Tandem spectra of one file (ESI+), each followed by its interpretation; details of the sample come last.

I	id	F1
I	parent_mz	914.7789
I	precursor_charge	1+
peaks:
* (259.203, 15)
* (265.255, 8)
* (277.216, 16) "C18H29O2+"
* (339.292, 7)
* (597.489, 18) "C39H65O4+"
* (598.490, 8)
* (599.498, 8)
* (601.519, 24) "C39H69O4+"
* (602.521, 7)
* (603.533, 64) "C39H71O4+"
* (604.534, 26)
* (615.498, 100) "C39H67O5+"
* (616.497, 54) "C38H66NO5+"
* (617.513, 26) "C39H69O5+"
* (879.743, 18) "C57H99O6+"
* (897.733, 9)
* (898.749, 8) "C56H100NO7+"
* (914.783, 11) "C57H104NO7+ (precursor)"
ID: The ion is C57H104NO7+. Likely class: Glycerolipids. RT = 7.4 min Energy setting: 20.

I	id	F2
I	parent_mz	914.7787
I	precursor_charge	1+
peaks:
* (121.100, 7) "C9H13+"
* (259.207, 12) "C18H27O+"
* (265.255, 8)
* (277.215, 16) "C18H29O2+"
* (339.287, 9)
* (597.490, 21) "C39H65O4+"
* (598.484, 9) "C38H64NO4+"
* (599.501, 12) "C39H67O4+"
* (601.515, 18)
* (603.533, 68) "C39H71O4+"
* (604.532, 31) "C38H70NO4+"
* (615.496, 100) "C39H67O5+"
* (616.498, 51)
* (617.509, 19)
* (879.747, 14) "C57H99O6+"
* (880.743, 10) "C56H98NO6+"
* (897.752, 10) "C57H101O7+"
* (914.778, 13) "C57H104NO7+ (precursor)"
ID: The ion is C57H104NO7+. RT = 7.5 min Energy setting: 20.

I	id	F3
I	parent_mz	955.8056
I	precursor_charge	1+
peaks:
* (325.214, 9) "C17H29N2O4+"
* (339.306, 7) "C25H39+"
* (363.223, 8)
* (466.866, 9)
* (597.484, 11)
* (603.531, 9) "C34H71N2O6+"
* (603.550, 9) "C43H71O+"
* (742.613, 53) "C47H82O6+•"
* (823.612, 7)
* (839.751, 13) "C55H99O5+"
* (903.795, 9)
* (955.811, 100) "C59H107N2O7+ (precursor)"
ID: The ion is C59H107N2O7+. This ion alone may not settle the call. RT = 7.5 min Energy setting: 20.

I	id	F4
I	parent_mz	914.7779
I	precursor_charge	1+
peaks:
* (121.102, 7) "C9H13+"
* (135.117, 8) "C10H15+"
* (259.206, 19) "C18H27O+"
* (265.252, 8) "C18H33O+"
* (277.216, 9) "C18H29O2+"
* (339.289, 9) "C21H39O3+"
* (557.455, 13) "C36H61O4+"
* (597.490, 23) "C39H65O4+"
* (598.489, 11)
* (603.535, 85) "C39H71O4+"
* (604.537, 42)
* (605.543, 8)
* (615.498, 100) "C39H67O5+"
* (616.499, 44)
* (617.506, 14)
* (879.741, 20) "C57H99O6+"
* (880.745, 16)
* (914.777, 11) "C57H104NO7+ (precursor)"
ID: [M+NH4]+ of TG 54:5;O, C57H100O7; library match, given at the level the spectrum supports. RT = 7.5 min Energy setting: 20.

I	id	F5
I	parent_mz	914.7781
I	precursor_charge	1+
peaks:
* (121.101, 8) "C9H13+"
* (135.117, 8) "C10H15+"
* (259.205, 21) "C18H27O+"
* (277.216, 13) "C18H29O2+"
* (339.285, 10)
* (557.458, 9) "C36H61O4+"
* (597.487, 21) "C39H65O4+"
* (598.489, 12)
* (603.532, 95) "C39H71O4+"
* (604.536, 39)
* (605.536, 9)
* (615.496, 100) "C39H67O5+"
* (616.500, 47)
* (617.510, 19) "C39H69O5+"
* (879.744, 17) "C57H99O6+"
* (880.748, 17) "C57H100O6+•"
* (897.755, 7) "C57H101O7+"
* (914.792, 7) "C57H104NO7+ (precursor)"
ID: Lipid TG 54:5;O (C57H100O7, [M+NH4]+), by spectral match. Only the total of carbons and double bonds is known. RT = 7.5 min Energy setting: 20.

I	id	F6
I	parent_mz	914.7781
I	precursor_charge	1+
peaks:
* (121.103, 6)
* (149.134, 5)
* (259.196, 6)
* (259.207, 12) "C18H27O+"
* (265.254, 6) "C18H33O+"
* (277.216, 7) "C18H29O2+"
* (557.459, 7) "C36H61O4+"
* (597.485, 17) "C39H65O4+"
* (598.485, 7) "C38H64NO4+"
* (603.532, 100) "C39H71O4+"
* (604.536, 34)
* (605.540, 8)
* (615.496, 82) "C39H67O5+"
* (616.504, 29) "C39H68O5+•"
* (617.509, 23)
* (879.734, 22)
* (880.741, 10)
* (914.771, 8) "C57H104NO7+ (precursor)"
ID: The ion is C57H104NO7+. Likely class: Glycerolipids. RT = 7.5 min Energy setting: 20.

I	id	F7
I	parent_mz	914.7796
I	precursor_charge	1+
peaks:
* (259.206, 18) "C18H27O+"
* (265.256, 9)
* (277.216, 14) "C18H29O2+"
* (339.293, 10)
* (597.491, 15) "C39H65O4+"
* (601.522, 11) "C39H69O4+"
* (603.535, 100) "C39H71O4+"
* (604.536, 37)
* (605.544, 9)
* (615.498, 72) "C39H67O5+"
* (616.505, 38) "C39H68O5+•"
* (617.515, 54) "C39H69O5+"
* (618.521, 16) "C39H70O5+•"
* (619.535, 11)
* (879.737, 21)
* (880.754, 10) "C57H100O6+•"
* (897.745, 11)
* (914.779, 14) "C57H104NO7+ (precursor)"
ID: The ion is C57H104NO7+. Likely class: Glycerolipids. RT = 7.6 min Energy setting: 20.

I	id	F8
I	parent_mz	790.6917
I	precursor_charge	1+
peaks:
* (109.106, 5)
* (110.102, 8)
* (121.098, 7)
* (155.145, 12)
* (263.237, 7) "C18H31O+"
* (326.134, 6)
* (491.412, 100) "C31H55O4+"
* (492.417, 20)
* (493.425, 88) "C31H57O4+"
* (494.413, 14)
* (494.436, 19)
* (495.427, 5)
* (601.455, 7)
* (601.515, 83)
* (602.505, 41)
* (602.535, 21) "C35H72NO6+"
* (603.544, 9)
* (790.703, 12)
ID: The ion is C49H92NO6+. RT = 7.6 min Energy setting: 20.

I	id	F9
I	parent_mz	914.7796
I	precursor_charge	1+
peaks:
* (259.209, 16)
* (277.217, 9) "C18H29O2+"
* (339.288, 6) "C21H39O3+"
* (597.498, 9)
* (598.489, 8)
* (601.512, 9)
* (603.532, 100) "C39H71O4+"
* (604.535, 33)
* (613.487, 12)
* (615.496, 58) "C39H67O5+"
* (616.507, 22) "C39H68O5+•"
* (617.508, 61)
* (618.521, 14)
* (619.534, 12)
* (879.740, 11) "C57H99O6+"
* (880.755, 10)
* (897.752, 8) "C57H101O7+"
* (914.774, 9) "C57H104NO7+ (precursor)"
ID: C57H100O7, [M+NH4]+: TG 54:5;O or an isomer (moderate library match). Sum composition; the individual chains are not resolved. RT = 7.6 min Energy setting: 20.

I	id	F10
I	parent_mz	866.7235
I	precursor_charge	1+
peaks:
* (121.102, 20) "C9H13+"
* (123.116, 12)
* (135.118, 15)
* (149.133, 12) "C11H17+"
* (261.217, 13)
* (337.275, 14) "C21H37O3+"
* (567.439, 27) "C37H59O4+"
* (569.457, 100) "C37H61O4+"
* (570.461, 32)
* (571.468, 90)
* (572.470, 33)
* (595.471, 29) "C39H63O4+"
* (597.478, 27) "C38H63NO4+•"
* (599.495, 83) "C38H65NO4+•"
* (600.505, 32)
* (849.692, 34) "C55H93O6+"
* (850.694, 29) "C54H92NO6+"
* (866.716, 61) "C55H96NO6+ (precursor)"
ID: Precursor ion composition C55H96NO6+; no structure assigned. RT = 7.6 min Energy setting: 20.

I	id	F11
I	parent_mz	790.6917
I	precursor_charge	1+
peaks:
* (111.117, 8) "C8H15+"
* (127.119, 9)
* (137.139, 3)
* (155.145, 6)
* (245.193, 6)
* (263.238, 4) "C18H31O+"
* (319.255, 4)
* (491.411, 100) "C31H55O4+"
* (492.401, 17)
* (492.420, 10) "C31H56O4+•"
* (493.373, 5)
* (493.400, 18)
* (493.424, 72) "C31H57O4+"
* (494.427, 9)
* (495.438, 9) "C31H59O4+"
* (601.519, 68) "C39H69O4+"
* (602.516, 32) "C38H68NO4+"
* (603.536, 5) "C39H71O4+"
ID: The ion is C49H92NO6+. RT = 7.6 min Energy setting: 20.

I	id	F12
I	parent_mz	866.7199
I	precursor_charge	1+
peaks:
* (121.102, 25) "C9H13+"
* (135.118, 14) "C10H15+"
* (145.098, 16)
* (215.180, 14) "C16H23+"
* (281.234, 18)
* (567.440, 16) "C37H59O4+"
* (569.418, 13) "C36H57O5+"
* (569.457, 100) "C37H61O4+"
* (570.456, 35)
* (571.473, 78) "C37H63O4+"
* (572.471, 27)
* (595.471, 16) "C39H63O4+"
* (597.490, 26) "C39H65O4+"
* (599.504, 71) "C39H67O4+"
* (600.501, 39) "C38H66NO4+"
* (849.694, 38) "C55H93O6+"
* (850.696, 22) "C54H92NO6+"
* (866.710, 52)
ID: Precursor ion composition C55H96NO6+; no structure assigned. RT = 7.6 min Energy setting: 20.

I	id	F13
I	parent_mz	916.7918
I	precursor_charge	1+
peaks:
* (261.217, 8)
* (279.228, 9)
* (589.981, 4)
* (599.489, 5) "C35H67O7+"
* (601.518, 25) "C39H69O4+"
* (602.515, 13) "C38H68NO4+"
* (603.533, 45) "C39H71O4+"
* (604.533, 12)
* (605.543, 5)
* (617.489, 26)
* (617.514, 100) "C39H69O5+"
* (618.513, 41)
* (619.524, 25)
* (620.523, 4) "C38H70NO5+"
* (883.749, 8)
* (883.791, 5)
* (899.760, 7)
* (900.767, 5) "C56H102NO7+"
ID: Best ion formula, uncertain: C57H106NO7+. RT = 7.6 min Energy setting: 20.

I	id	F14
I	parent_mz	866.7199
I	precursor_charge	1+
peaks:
* (121.102, 25) "C9H13+"
* (135.116, 16) "C10H15+"
* (149.131, 14)
* (159.108, 15)
* (161.128, 12)
* (215.176, 12)
* (233.191, 14) "C16H25O+"
* (261.223, 13) "C18H29O+"
* (567.434, 91)
* (568.433, 20) "C36H58NO4+"
* (569.455, 54) "C37H61O4+"
* (571.472, 100) "C37H63O4+"
* (572.467, 36) "C36H62NO4+"
* (599.499, 89)
* (600.504, 54)
* (849.694, 36) "C55H93O6+"
* (850.697, 15)
* (866.717, 49) "C55H96NO6+ (precursor)"
ID: The ion is C55H96NO6+. Likely class: Glycerolipids. RT = 7.6 min Energy setting: 20.

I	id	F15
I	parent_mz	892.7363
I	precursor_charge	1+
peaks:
* (109.100, 6)
* (121.101, 5) "C9H13+"
* (133.101, 4) "C10H13+"
* (135.119, 5)
* (161.131, 5)
* (261.219, 15)
* (263.239, 4)
* (577.515, 9)
* (595.469, 52) "C39H63O4+"
* (596.474, 20)
* (597.483, 100)
* (598.489, 43)
* (599.499, 8)
* (600.512, 4)
* (603.539, 6)
* (875.712, 14) "C57H95O6+"
* (876.710, 11) "C56H94NO6+"
* (892.732, 31) "C57H98NO6+ (precursor)"
ID: Level 3: TG 54:8 | C57H94O6 | [M+NH4]+. RT = 7.6 min Energy setting: 20.

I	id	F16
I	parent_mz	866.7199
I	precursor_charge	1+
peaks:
* (121.103, 23)
* (135.118, 21)
* (147.118, 21)
* (215.178, 20)
* (567.427, 27) "C36H57NO4+•"
* (567.450, 44) "C33H61NO6+•"
* (568.447, 23) "C37H60O4+•"
* (569.453, 59) "C37H61O4+"
* (570.480, 15)
* (571.472, 100) "C37H63O4+"
* (572.473, 30)
* (599.500, 99) "C39H67O4+"
* (599.536, 24)
* (600.487, 34)
* (600.514, 25) "C39H68O4+•"
* (849.688, 22)
* (850.706, 20) "C55H94O6+•"
* (866.726, 63) "C55H96NO6+ (precursor)"
ID: The ion is C55H96NO6+. Likely class: Glycerolipids. RT = 7.6 min Energy setting: 20.

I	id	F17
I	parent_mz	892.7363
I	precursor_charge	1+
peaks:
* (109.102, 6) "C8H13+"
* (121.102, 7) "C9H13+"
* (135.117, 8) "C10H15+"
* (161.133, 5) "C12H17+"
* (173.130, 6)
* (261.222, 12) "C18H29O+"
* (263.235, 5) "C18H31O+"
* (317.244, 6)
* (577.513, 7)
* (595.471, 48) "C39H63O4+"
* (596.474, 24)
* (597.484, 100) "C39H65O4+"
* (598.489, 42)
* (599.495, 10)
* (603.537, 5)
* (875.711, 20) "C57H95O6+"
* (876.706, 14) "C56H94NO6+"
* (892.736, 38) "C57H98NO6+ (precursor)"
ID: triacylglycerol; TG 54:8; C57H94O6; [M+NH4]+. Sum composition; the individual chains are not resolved. RT = 7.6 min Energy setting: 20.

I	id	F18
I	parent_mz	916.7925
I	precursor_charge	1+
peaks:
* (109.101, 2)
* (243.210, 3)
* (265.249, 3)
* (279.233, 12) "C18H31O2+"
* (373.306, 3)
* (599.495, 3)
* (601.515, 15)
* (602.522, 7)
* (603.527, 23)
* (604.541, 15) "C39H72O4+•"
* (605.533, 6)
* (617.512, 100) "C39H69O5+"
* (618.506, 32) "C38H68NO5+"
* (619.526, 14)
* (881.765, 3)
* (899.776, 6)
* (900.772, 5)
* (901.777, 3)
ID: The ion is C57H106NO7+. Likely class: Glycerolipids. RT = 7.6 min Energy setting: 20.

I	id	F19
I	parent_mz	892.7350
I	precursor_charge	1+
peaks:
* (109.103, 7)
* (121.101, 8) "C9H13+"
* (123.115, 5)
* (133.103, 4)
* (135.118, 6) "C10H15+"
* (149.132, 6) "C11H17+"
* (261.220, 16) "C18H29O+"
* (263.234, 5)
* (317.249, 5) "C21H33O2+"
* (577.517, 4) "C37H69O4+"
* (595.469, 49) "C39H63O4+"
* (596.475, 22)
* (597.486, 100) "C39H65O4+"
* (598.490, 44)
* (599.497, 12)
* (875.709, 19) "C57H95O6+"
* (876.717, 11) "C57H96O6+•"
* (892.736, 33) "C57H98NO6+ (precursor)"
ID: Lipid: TG 54:8 (C57H94O6, [M+NH4]+). Sum composition; the individual chains are not resolved. RT = 7.6 min Energy setting: 20.

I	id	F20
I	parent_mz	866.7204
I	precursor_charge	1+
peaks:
* (121.104, 29)
* (149.132, 18) "C11H17+"
* (215.178, 13)
* (233.192, 12)
* (311.230, 17)
* (336.265, 11) "C21H36O3+•"
* (341.308, 17) "C24H39N+•"
* (567.435, 66)
* (568.439, 34) "C36H58NO4+"
* (569.444, 32) "C36H59NO4+•"
* (570.429, 12) "C36H58O5+•"
* (571.466, 53)
* (572.478, 24) "C37H64O4+•"
* (599.507, 100) "C39H67O4+"
* (600.504, 49)
* (849.700, 32) "C55H93O6+"
* (850.691, 17) "C54H92NO6+"
* (866.725, 57) "C55H96NO6+ (precursor)"
ID: The ion is C55H96NO6+. Likely class: Glycerolipids. RT = 7.7 min Energy setting: 20.

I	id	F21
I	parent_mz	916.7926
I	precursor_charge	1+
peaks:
* (599.514, 6)
* (601.486, 12) "C38H65O5+"
* (601.523, 46) "C39H69O4+"
* (602.524, 19)
* (603.512, 14)
* (603.535, 32) "C39H71O4+"
* (604.541, 11)
* (617.491, 38)
* (617.514, 100) "C39H69O5+"
* (618.509, 48) "C38H68NO5+"
* (619.530, 24) "C39H71O5+"
* (620.541, 8)
* (881.743, 8)
* (882.762, 8)
* (884.861, 7)
* (899.755, 14)
* (900.797, 7)
* (901.769, 8)
ID: The ion is C57H106NO7+. Likely class: Glycerolipids. RT = 7.7 min Energy setting: 20.

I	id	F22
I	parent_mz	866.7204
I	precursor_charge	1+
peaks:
* (109.070, 11)
* (109.102, 17) "C8H13+"
* (149.141, 12)
* (215.178, 15)
* (231.170, 36)
* (567.441, 18) "C37H59O4+"
* (568.444, 36)
* (571.415, 25)
* (571.451, 47)
* (571.489, 19)
* (572.480, 30) "C37H64O4+•"
* (573.474, 16) "C36H63NO4+•"
* (591.498, 12) "C37H67O5+"
* (599.503, 82) "C39H67O4+"
* (600.510, 23)
* (605.806, 26)
* (849.728, 100)
* (866.722, 64) "C55H96NO6+ (precursor)"
ID: Lipid: TG 52:7 (C55H92O6, [M+NH4]+). RT = 7.7 min Energy setting: 20.

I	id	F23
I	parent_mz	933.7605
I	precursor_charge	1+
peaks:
* (208.860, 49)
* (209.192, 52)
* (261.212, 54)
* (335.248, 48) "C23H31N2+"
* (335.310, 41)
* (337.272, 40) "C16H37N2O5+"
* (601.501, 38) "C42H65O2+"
* (602.502, 79) "C37H66N2O4+•"
* (603.523, 48) "C41H67N2O+"
* (603.556, 73) "C36H75O6+"
* (605.549, 37)
* (617.515, 100) "C39H69O5+"
* (617.596, 44) "C40H77N2O2+"
* (630.496, 38) "C38H66N2O5+•"
* (661.645, 54)
* (875.732, 48) "C57H97NO5+•"
* (897.792, 75)
* (933.772, 49) "C59H101N2O6+ (precursor)"
ID: The ion is C59H101N2O6+. This ion alone may not settle the call. RT = 7.7 min Energy setting: 20.

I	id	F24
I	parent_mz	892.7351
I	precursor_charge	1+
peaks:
* (109.102, 5) "C8H13+"
* (121.102, 7) "C9H13+"
* (133.103, 3)
* (135.118, 5)
* (147.116, 4) "C11H15+"
* (149.133, 6) "C11H17+"
* (173.134, 5)
* (261.221, 16) "C18H29O+"
* (317.247, 5) "C21H33O2+"
* (335.258, 3)
* (595.469, 48) "C39H63O4+"
* (596.477, 22) "C39H64O4+•"
* (597.486, 100) "C39H65O4+"
* (598.490, 42)
* (599.497, 10)
* (875.711, 14) "C57H95O6+"
* (876.712, 12) "C56H94NO6+"
* (892.737, 42) "C57H98NO6+ (precursor)"
ID: Lipid: TG 54:8 (C57H94O6, [M+NH4]+). RT = 7.7 min Energy setting: 20.

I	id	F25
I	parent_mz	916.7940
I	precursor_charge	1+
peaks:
* (151.151, 5)
* (245.226, 5) "C18H29+"
* (261.226, 6)
* (337.283, 6)
* (599.515, 22)
* (601.515, 65)
* (602.512, 25) "C38H68NO4+"
* (603.528, 39)
* (604.530, 6)
* (604.553, 9) "C35H74NO6+"
* (617.515, 100) "C39H69O5+"
* (618.511, 54) "C38H68NO5+"
* (619.529, 26) "C39H71O5+"
* (620.520, 12)
* (881.752, 7)
* (882.721, 10)
* (899.761, 12)
* (900.770, 8) "C56H102NO7+"
ID: The ion is C57H106NO7+. Likely class: Glycerolipids. RT = 7.7 min Energy setting: 20.

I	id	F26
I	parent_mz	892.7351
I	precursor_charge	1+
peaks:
* (109.102, 4) "C8H13+"
* (121.103, 7)
* (133.101, 4)
* (135.117, 9) "C10H15+"
* (163.150, 4)
* (243.209, 4)
* (261.222, 14) "C18H29O+"
* (317.245, 6)
* (335.256, 4)
* (337.272, 4) "C21H37O3+"
* (595.472, 50) "C39H63O4+"
* (596.474, 20)
* (597.486, 100) "C39H65O4+"
* (598.492, 39)
* (599.496, 12)
* (875.712, 19) "C57H95O6+"
* (876.715, 12) "C57H96O6+•"
* (892.738, 39) "C57H98NO6+ (precursor)"
ID: triacylglycerol; TG 54:8; C57H94O6; [M+NH4]+. Only the total of carbons and double bonds is known. RT = 7.7 min Energy setting: 20.

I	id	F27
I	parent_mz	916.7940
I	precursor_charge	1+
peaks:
* (263.246, 7)
* (281.247, 7) "C18H33O2+"
* (599.502, 20) "C39H67O4+"
* (600.510, 14) "C39H68O4+•"
* (601.493, 17)
* (601.525, 48)
* (602.501, 9) "C34H68NO7+"
* (602.524, 10)
* (603.533, 46) "C39H71O4+"
* (604.549, 11) "C35H74NO6+"
* (617.511, 100) "C39H69O5+"
* (618.507, 30) "C38H68NO5+"
* (618.533, 14) "C35H72NO7+"
* (619.527, 25) "C39H71O5+"
* (881.754, 17)
* (882.768, 11) "C57H102O6+•"
* (899.746, 6)
* (900.777, 7)
ID: The ion is C57H106NO7+. Likely class: Glycerolipids. RT = 7.7 min Energy setting: 20.

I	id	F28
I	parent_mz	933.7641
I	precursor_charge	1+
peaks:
* (177.161, 23) "C8H21N2O2+"
* (261.213, 13)
* (296.241, 19)
* (308.159, 13)
* (577.517, 18)
* (587.515, 13)
* (601.541, 25) "C36H73O6+"
* (603.505, 47)
* (603.561, 100) "C42H71N2+"
* (604.523, 58) "C42H68O2+•"
* (604.543, 47)
* (605.530, 22) "C42H69O2+"
* (617.545, 13) "C35H73N2O6+"
* (629.565, 16)
* (630.523, 15) "C43H68NO2+"
* (633.562, 15) "C44H73O2+"
* (917.555, 14)
* (931.865, 18)
ID: The ion is C59H101N2O6+. This ion alone may not settle the call. RT = 7.7 min Energy setting: 20.

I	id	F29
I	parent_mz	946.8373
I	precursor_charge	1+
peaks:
* (135.119, 5)
* (433.352, 7) "C24H49O6+"
* (601.518, 63) "C39H69O4+"
* (602.521, 43)
* (603.534, 55) "C39H71O4+"
* (604.538, 10)
* (629.548, 100) "C41H73O4+"
* (630.555, 39) "C41H74O4+•"
* (631.537, 20)
* (631.573, 51)
* (632.546, 16) "C36H74NO7+"
* (633.571, 5)
* (672.586, 10)
* (893.795, 7) "C59H105O5+"
* (911.800, 35)
* (912.568, 6)
* (912.803, 31) "C58H106NO6+"
* (913.803, 11)
ID: The ion is C59H112NO7+. Likely class: Glycerolipids. RT = 7.7 min Energy setting: 20.

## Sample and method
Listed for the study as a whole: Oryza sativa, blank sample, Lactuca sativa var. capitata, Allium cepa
Instrument: Waters Xevo G2 Q-Tof
Sample metadata: tissue: seed; cultivar: Kizakino natane; organism: Brassica napus
Data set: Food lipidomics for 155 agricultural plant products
